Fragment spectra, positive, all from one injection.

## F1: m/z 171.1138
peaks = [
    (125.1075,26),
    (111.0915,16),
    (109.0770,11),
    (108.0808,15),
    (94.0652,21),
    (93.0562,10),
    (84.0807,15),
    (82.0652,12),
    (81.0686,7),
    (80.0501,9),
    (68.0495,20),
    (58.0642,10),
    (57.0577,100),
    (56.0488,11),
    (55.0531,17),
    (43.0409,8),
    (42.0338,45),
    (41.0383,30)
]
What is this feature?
Ion C8H15N2O2+, likely [M+H]+ of C8H14N2O2; structure open. Confidence 0.95. Retention 26.6 min.
Assigned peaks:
- m/z 41.0383 C3H5+
- m/z 42.0338 C2H4N+
- m/z 56.0488 C3H6N+
- m/z 58.0642 C3H8N+
- m/z 68.0495 C4H6N+
- m/z 80.0501 C5H6N+ (loss of C3H9NO2)
- m/z 82.0652 C5H8N+ (loss of C3H7NO2)
- m/z 84.0807 C5H10N+ (loss of C3H5NO2)
- m/z 94.0652 C6H8N+ (loss of C2H7NO2)
- m/z 108.0808 C7H10N+ (loss of CH5NO2)
- m/z 111.0915 C6H11N2+ (loss of C2H4O2)
- m/z 125.1075 C7H13N2+ (loss of CH2O2)

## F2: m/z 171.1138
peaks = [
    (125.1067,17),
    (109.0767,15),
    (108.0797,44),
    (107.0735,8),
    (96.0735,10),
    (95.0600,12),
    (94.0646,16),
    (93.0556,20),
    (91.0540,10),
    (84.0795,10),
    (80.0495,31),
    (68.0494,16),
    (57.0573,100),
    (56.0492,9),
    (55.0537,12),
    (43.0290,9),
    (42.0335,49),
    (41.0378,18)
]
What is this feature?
Ion C8H15N2O2+, likely [M+H]+ of C8H14N2O2; structure open. Confidence 0.94. Retention 26.7 min.
Assigned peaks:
- m/z 41.0378 C3H5+
- m/z 42.0335 C2H4N+
- m/z 55.0537 C4H7+
- m/z 56.0492 C3H6N+
- m/z 68.0494 C4H6N+
- m/z 80.0495 C5H6N+ (loss of C3H9NO2)
- m/z 91.0540 C7H7+ (loss of CH8N2O2)
- m/z 94.0646 C6H8N+ (loss of C2H7NO2)
- m/z 95.0600 C5H7N2+ (loss of C3H8O2)
- m/z 108.0797 C7H10N+ (loss of CH5NO2)
- m/z 109.0767 C6H9N2+ (loss of C2H6O2)
- m/z 125.1067 C7H13N2+ (loss of CH2O2)

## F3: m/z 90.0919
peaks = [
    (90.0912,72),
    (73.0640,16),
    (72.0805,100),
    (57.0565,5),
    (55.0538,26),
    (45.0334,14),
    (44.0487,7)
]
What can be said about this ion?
Ion C4H12NO+, likely [M+H]+ of C4H11NO; structure open. Likely class: Organonitrogen compounds. Confidence 1.00. Retention 26.8 min.
Assigned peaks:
- m/z 44.0487 C2H6N+ (loss of C2H6O)
- m/z 45.0334 C2H5O+ (loss of C2H7N)
- m/z 55.0538 C4H7+ (loss of H2O + NH3)
- m/z 72.0805 C4H10N+ (loss of H2O)
- m/z 73.0640 C4H9O+ (loss of NH3)
- m/z 90.0912 C4H12NO+ (precursor)
Chance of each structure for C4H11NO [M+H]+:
- Dimethylethanolamine, CN(C)CCO 0.40
- 4-Amino-1-butanol, NCCCCO 0.09
- 3-aminobutan-2-ol, CC(N)C(C)O 0.04
- none of these 0.47

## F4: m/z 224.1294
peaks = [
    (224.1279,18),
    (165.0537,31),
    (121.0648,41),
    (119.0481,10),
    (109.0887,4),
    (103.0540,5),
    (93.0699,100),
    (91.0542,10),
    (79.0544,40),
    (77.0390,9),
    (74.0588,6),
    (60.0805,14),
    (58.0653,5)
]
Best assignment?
Ion formula C12H18NO3+; adduct and structure open. Confidence 1.00. Retention 26.8 min.
Assigned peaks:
- m/z 58.0653 C3H8N+
- m/z 60.0805 C3H10N+
- m/z 77.0390 C6H5+
- m/z 79.0544 C6H7+
- m/z 91.0542 C7H7+
- m/z 93.0699 C7H9+
- m/z 103.0540 C8H7+
- m/z 119.0481 C8H7O+
- m/z 121.0648 C8H9O+
- m/z 165.0537 C9H9O3+ (loss of C3H9N)
- m/z 224.1279 C12H18NO3+ (precursor)
Chance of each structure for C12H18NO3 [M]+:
- tyrosine betaine, C[N+](C)(C)C(Cc1ccc(O)cc1)C(=O)O 0.10
- C[N+](C)(C)CC(OC(=O)O)c1ccccc1 (in silico) 0.05
- none of these 0.85

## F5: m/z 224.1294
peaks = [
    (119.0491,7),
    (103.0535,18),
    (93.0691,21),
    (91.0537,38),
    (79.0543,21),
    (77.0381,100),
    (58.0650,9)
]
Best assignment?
Ion formula C12H18NO3+; adduct and structure open. Confidence 1.00. Retention 26.8 min.
Assigned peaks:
- m/z 58.0650 C3H8N+
- m/z 77.0381 C6H5+
- m/z 79.0543 C6H7+
- m/z 91.0537 C7H7+
- m/z 93.0691 C7H9+
- m/z 103.0535 C8H7+
- m/z 119.0491 C8H7O+

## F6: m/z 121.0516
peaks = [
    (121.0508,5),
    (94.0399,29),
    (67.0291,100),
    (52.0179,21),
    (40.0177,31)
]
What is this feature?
Purine, C5H4N4, [M+H]+, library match (level 2). SMILES c1ncc2nc[nH]c2n1. Retention 26.8 min.
Assigned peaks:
- m/z 40.0177 C2H2N+ (loss of C3H3N3)
- m/z 52.0179 C3H2N+ (loss of C2H3N3)
- m/z 67.0291 C3H3N2+ (loss of C2H2N2)
- m/z 94.0399 C4H4N3+ (loss of HCN)
- m/z 121.0508 C5H5N4+ (precursor)

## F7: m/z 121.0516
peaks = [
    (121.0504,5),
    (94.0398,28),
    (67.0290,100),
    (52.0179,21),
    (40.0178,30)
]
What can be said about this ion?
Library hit: Purine; C5H4N4; [M+H]+; c1ncc2nc[nH]c2n1. (Imidazopyrimidines). Retention 26.9 min.
Assigned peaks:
- m/z 40.0178 C2H2N+ (loss of C3H3N3)
- m/z 52.0179 C3H2N+ (loss of C2H3N3)
- m/z 67.0290 C3H3N2+ (loss of C2H2N2)
- m/z 94.0398 C4H4N3+ (loss of HCN)
- m/z 121.0504 C5H5N4+ (precursor)

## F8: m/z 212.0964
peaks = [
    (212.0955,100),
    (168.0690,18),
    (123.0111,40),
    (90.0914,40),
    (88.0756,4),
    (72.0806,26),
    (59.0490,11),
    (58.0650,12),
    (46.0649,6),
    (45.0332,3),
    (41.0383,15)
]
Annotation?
Ion formula C7H18NO4S+; adduct and structure open. Likely class: Organic sulfonic acids and derivatives. Confidence 1.00. Retention 26.9 min.
Assigned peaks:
- m/z 41.0383 C3H5+
- m/z 45.0332 C2H5O+
- m/z 46.0649 C2H8N+
- m/z 58.0650 C3H8N+
- m/z 59.0490 C3H7O+
- m/z 72.0806 C4H10N+
- m/z 88.0756 C4H10NO+
- m/z 90.0914 C4H12NO+
- m/z 123.0111 C3H7O3S+ (loss of C4H11NO)
- m/z 168.0690 C5H14NO3S+ (loss of C2H4O)
- m/z 212.0955 C7H18NO4S+ (precursor)

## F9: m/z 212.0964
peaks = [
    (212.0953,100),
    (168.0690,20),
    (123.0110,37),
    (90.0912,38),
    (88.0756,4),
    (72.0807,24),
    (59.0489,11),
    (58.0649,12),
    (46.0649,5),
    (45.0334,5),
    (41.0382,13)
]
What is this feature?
Ion formula C7H18NO4S+; adduct and structure open. Likely class: Organic sulfonic acids and derivatives. Confidence 1.00. Retention 27.0 min.
Assigned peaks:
- m/z 41.0382 C3H5+
- m/z 45.0334 C2H5O+
- m/z 46.0649 C2H8N+
- m/z 58.0649 C3H8N+
- m/z 59.0489 C3H7O+
- m/z 72.0807 C4H10N+
- m/z 88.0756 C4H10NO+
- m/z 90.0912 C4H12NO+
- m/z 123.0110 C3H7O3S+ (loss of C4H11NO)
- m/z 168.0690 C5H14NO3S+ (loss of C2H4O)
- m/z 212.0953 C7H18NO4S+ (precursor)

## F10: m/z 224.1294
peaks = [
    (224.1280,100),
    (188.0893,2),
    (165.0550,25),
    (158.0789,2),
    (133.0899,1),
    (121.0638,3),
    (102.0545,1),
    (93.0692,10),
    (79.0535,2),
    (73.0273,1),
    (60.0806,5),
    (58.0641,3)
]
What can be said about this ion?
Ion formula C12H18NO3+; adduct and structure open. Confidence 0.99. Retention 27.0 min.
Assigned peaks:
- m/z 58.0641 C3H8N+
- m/z 60.0806 C3H10N+
- m/z 79.0535 C6H7+
- m/z 93.0692 C7H9+
- m/z 102.0545 C4H8NO2+
- m/z 121.0638 C8H9O+
- m/z 165.0550 C9H9O3+ (loss of C3H9N)
- m/z 224.1280 C12H18NO3+ (precursor)

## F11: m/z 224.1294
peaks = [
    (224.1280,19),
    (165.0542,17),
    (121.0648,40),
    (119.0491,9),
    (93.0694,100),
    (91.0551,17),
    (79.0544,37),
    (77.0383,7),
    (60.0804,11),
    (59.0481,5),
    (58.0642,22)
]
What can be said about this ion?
Ion formula C12H18NO3+; adduct and structure open. Confidence 1.00. Retention 27.1 min.
Assigned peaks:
- m/z 58.0642 C3H8N+
- m/z 59.0481 C3H7O+
- m/z 60.0804 C3H10N+
- m/z 77.0383 C6H5+
- m/z 79.0544 C6H7+
- m/z 91.0551 C7H7+
- m/z 93.0694 C7H9+
- m/z 119.0491 C8H7O+
- m/z 121.0648 C8H9O+
- m/z 165.0542 C9H9O3+ (loss of C3H9N)
- m/z 224.1280 C12H18NO3+ (precursor)
Chance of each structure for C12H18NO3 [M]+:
- tyrosine betaine, C[N+](C)(C)C(Cc1ccc(O)cc1)C(=O)O 0.10
- C[N+](C)(C)CC(OC(=O)O)c1ccccc1 (in silico) 0.05
- none of these 0.85

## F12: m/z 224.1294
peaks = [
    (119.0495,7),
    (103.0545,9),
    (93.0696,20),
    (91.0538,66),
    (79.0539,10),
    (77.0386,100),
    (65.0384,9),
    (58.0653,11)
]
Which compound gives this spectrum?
Ion formula C12H18NO3+; adduct and structure open. Confidence 1.00. Retention 27.1 min.
Assigned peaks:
- m/z 58.0653 C3H8N+
- m/z 65.0384 C5H5+
- m/z 77.0386 C6H5+
- m/z 79.0539 C6H7+
- m/z 91.0538 C7H7+
- m/z 93.0696 C7H9+
- m/z 103.0545 C8H7+
- m/z 119.0495 C8H7O+

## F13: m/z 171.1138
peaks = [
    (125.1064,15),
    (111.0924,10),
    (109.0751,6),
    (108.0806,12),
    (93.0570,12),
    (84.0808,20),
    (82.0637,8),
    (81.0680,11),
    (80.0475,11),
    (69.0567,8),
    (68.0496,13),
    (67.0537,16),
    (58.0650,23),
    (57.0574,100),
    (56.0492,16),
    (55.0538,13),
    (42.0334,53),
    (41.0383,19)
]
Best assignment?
Ion formula C8H15N2O2+; adduct and structure open. Confidence 0.99. Retention 27.1 min.
Assigned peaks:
- m/z 41.0383 C3H5+
- m/z 42.0334 C2H4N+
- m/z 55.0538 C4H7+
- m/z 56.0492 C3H6N+
- m/z 58.0650 C3H8N+
- m/z 67.0537 C5H7+
- m/z 68.0496 C4H6N+
- m/z 84.0808 C5H10N+ (loss of C3H5NO2)
- m/z 93.0570 C6H7N+•
- m/z 108.0806 C7H10N+ (loss of CH5NO2)
- m/z 109.0751 C6H9N2+ (loss of C2H6O2)
- m/z 111.0924 C6H11N2+ (loss of C2H4O2)
- m/z 125.1064 C7H13N2+ (loss of CH2O2)

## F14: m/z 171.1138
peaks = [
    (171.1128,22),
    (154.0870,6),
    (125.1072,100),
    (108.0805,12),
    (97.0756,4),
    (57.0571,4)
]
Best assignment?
Ion C8H15N2O2+, likely [M+H]+ of C8H14N2O2; structure open. Likely class: Carboxylic acids and derivatives. Confidence 0.90. Retention 27.2 min.
Assigned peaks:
- m/z 97.0756 C5H9N2+ (loss of C3H6O2)
- m/z 108.0805 C7H10N+ (loss of CH5NO2)
- m/z 125.1072 C7H13N2+ (loss of CH2O2)
- m/z 154.0870 C8H12NO2+ (loss of NH3)
- m/z 171.1128 C8H15N2O2+ (precursor)

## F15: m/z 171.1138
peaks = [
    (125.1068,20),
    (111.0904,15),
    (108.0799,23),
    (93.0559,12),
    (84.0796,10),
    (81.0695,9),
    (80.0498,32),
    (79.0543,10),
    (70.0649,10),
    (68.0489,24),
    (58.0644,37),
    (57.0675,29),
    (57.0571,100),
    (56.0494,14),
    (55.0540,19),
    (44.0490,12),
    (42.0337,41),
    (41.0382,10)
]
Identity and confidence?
Ion C8H15N2O2+, likely [M+H]+ of C8H14N2O2; structure open. Confidence 0.95. Retention 27.2 min.
Assigned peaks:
- m/z 41.0382 C3H5+
- m/z 42.0337 C2H4N+
- m/z 44.0490 C2H6N+
- m/z 55.0540 C4H7+
- m/z 56.0494 C3H6N+
- m/z 58.0644 C3H8N+
- m/z 68.0489 C4H6N+
- m/z 70.0649 C4H8N+
- m/z 79.0543 C6H7+ (loss of C2H8N2O2)
- m/z 80.0498 C5H6N+ (loss of C3H9NO2)
- m/z 81.0695 C6H9+ (loss of C2H6N2O2)
- m/z 108.0799 C7H10N+ (loss of CH5NO2)
- m/z 125.1068 C7H13N2+ (loss of CH2O2)

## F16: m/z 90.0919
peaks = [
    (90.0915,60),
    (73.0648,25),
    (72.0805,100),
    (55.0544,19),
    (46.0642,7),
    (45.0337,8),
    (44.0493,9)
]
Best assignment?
Ion C4H12NO+, likely [M+H]+ of C4H11NO; structure open. Likely class: Organonitrogen compounds. Confidence 1.00. Retention 27.3 min.
Assigned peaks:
- m/z 44.0493 C2H6N+ (loss of C2H6O)
- m/z 45.0337 C2H5O+ (loss of C2H7N)
- m/z 46.0642 C2H8N+ (loss of C2H4O)
- m/z 55.0544 C4H7+ (loss of H2O + NH3)
- m/z 72.0805 C4H10N+ (loss of H2O)
- m/z 73.0648 C4H9O+ (loss of NH3)
- m/z 90.0915 C4H12NO+ (precursor)
Chance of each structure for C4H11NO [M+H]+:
- Dimethylethanolamine, CN(C)CCO 0.40
- 4-Amino-1-butanol, NCCCCO 0.09
- 3-aminobutan-2-ol, CC(N)C(C)O 0.04
- none of these 0.47

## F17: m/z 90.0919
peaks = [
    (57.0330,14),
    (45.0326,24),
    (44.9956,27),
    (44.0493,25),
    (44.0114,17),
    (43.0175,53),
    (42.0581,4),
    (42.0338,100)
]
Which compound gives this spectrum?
Ion C4H12NO+, likely [M+H]+ of C4H11NO; structure open. Confidence 0.98. Retention 27.3 min.
Assigned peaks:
- m/z 42.0338 C2H4N+ (loss of C2H8O)
- m/z 43.0175 C2H3O+ (loss of C2H9N)
- m/z 44.0493 C2H6N+ (loss of C2H6O)
- m/z 45.0326 C2H5O+ (loss of C2H7N)
Chance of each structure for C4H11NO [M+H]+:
- Dimethylethanolamine, CN(C)CCO 0.11
- none of these 0.89

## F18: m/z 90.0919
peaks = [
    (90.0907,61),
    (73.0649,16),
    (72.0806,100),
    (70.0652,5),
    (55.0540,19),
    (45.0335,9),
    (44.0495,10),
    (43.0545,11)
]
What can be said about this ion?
Ion C4H12NO+, likely [M+H]+ of C4H11NO; structure open. Confidence 1.00. Retention 27.3 min.
Assigned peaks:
- m/z 43.0545 C3H7+ (loss of CH5NO)
- m/z 44.0495 C2H6N+ (loss of C2H6O)
- m/z 45.0335 C2H5O+ (loss of C2H7N)
- m/z 55.0540 C4H7+ (loss of H2O + NH3)
- m/z 72.0806 C4H10N+ (loss of H2O)
- m/z 73.0649 C4H9O+ (loss of NH3)
- m/z 90.0907 C4H12NO+ (precursor)
Chance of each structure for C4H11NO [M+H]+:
- Dimethylethanolamine, CN(C)CCO 0.40
- 4-Amino-1-butanol, NCCCCO 0.09
- 3-aminobutan-2-ol, CC(N)C(C)O 0.04
- none of these 0.47

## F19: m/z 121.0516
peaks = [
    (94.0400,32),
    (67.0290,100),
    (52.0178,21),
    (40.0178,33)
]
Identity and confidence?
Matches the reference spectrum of Purine. Formula C5H4N4, ion [M+H]+, structure c1ncc2nc[nH]c2n1. Class: Organoheterocyclic compounds > Imidazopyrimidines. Retention 27.3 min.
Assigned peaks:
- m/z 40.0178 C2H2N+ (loss of C3H3N3)
- m/z 52.0178 C3H2N+ (loss of C2H3N3)
- m/z 67.0290 C3H3N2+ (loss of C2H2N2)
- m/z 94.0400 C4H4N3+ (loss of HCN)

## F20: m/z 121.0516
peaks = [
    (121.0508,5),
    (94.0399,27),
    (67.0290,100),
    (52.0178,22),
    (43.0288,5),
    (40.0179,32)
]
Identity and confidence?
C5H4N4, seen as [M+H]+. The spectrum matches Purine, c1ncc2nc[nH]c2n1 (MSI level 2). Retention 27.4 min.
Assigned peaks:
- m/z 40.0179 C2H2N+ (loss of C3H3N3)
- m/z 52.0178 C3H2N+ (loss of C2H3N3)
- m/z 67.0290 C3H3N2+ (loss of C2H2N2)
- m/z 94.0399 C4H4N3+ (loss of HCN)
- m/z 121.0508 C5H5N4+ (precursor)

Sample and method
Organism or sample type: Mus musculus
MS platform: Agilent 6545 series quadrupole
Preparation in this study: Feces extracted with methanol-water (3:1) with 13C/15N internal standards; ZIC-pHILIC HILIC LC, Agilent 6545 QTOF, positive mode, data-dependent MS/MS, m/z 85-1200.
Material: feces
Mouse group: A
Strain: C57BL/6
Time: day 5
Dataset: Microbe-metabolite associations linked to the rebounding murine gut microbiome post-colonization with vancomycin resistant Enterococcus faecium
